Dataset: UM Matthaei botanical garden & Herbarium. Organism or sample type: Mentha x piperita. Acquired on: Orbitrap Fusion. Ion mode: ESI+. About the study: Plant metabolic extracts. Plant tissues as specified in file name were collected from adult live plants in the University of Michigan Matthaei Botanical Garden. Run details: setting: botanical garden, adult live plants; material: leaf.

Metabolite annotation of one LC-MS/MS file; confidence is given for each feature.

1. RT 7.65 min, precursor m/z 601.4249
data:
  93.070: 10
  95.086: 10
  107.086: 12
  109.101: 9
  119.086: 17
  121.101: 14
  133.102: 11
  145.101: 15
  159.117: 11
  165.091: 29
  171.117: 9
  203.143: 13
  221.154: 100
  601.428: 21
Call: Composition C40H57O4+; not identified further. Class: Prenol lipids. Confidence 1.00.

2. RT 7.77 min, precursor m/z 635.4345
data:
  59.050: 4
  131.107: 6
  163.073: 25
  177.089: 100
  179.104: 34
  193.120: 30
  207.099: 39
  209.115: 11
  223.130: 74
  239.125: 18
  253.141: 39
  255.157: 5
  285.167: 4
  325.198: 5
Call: Unknown.

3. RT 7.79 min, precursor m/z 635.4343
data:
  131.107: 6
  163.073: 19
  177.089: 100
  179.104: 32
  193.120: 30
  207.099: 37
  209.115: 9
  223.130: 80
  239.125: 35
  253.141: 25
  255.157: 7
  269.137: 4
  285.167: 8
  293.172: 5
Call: Unknown.

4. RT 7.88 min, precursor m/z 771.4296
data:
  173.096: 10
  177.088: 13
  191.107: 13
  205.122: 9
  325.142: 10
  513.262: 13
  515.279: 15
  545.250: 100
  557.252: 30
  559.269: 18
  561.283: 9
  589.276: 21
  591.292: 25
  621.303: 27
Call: No annotation.

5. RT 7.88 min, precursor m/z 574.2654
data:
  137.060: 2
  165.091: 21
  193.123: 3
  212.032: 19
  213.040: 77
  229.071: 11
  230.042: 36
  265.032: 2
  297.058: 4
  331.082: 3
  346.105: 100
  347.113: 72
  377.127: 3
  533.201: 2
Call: No confident match or formula.

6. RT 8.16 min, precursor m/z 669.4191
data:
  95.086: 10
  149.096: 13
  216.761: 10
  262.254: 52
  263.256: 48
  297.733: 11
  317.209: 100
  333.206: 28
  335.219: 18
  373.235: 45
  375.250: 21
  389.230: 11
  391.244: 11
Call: Likely formula C34H62O11 ([M+Na]+, ion C34H62NaO11+). This ion alone may not settle the call. Confidence 0.92.
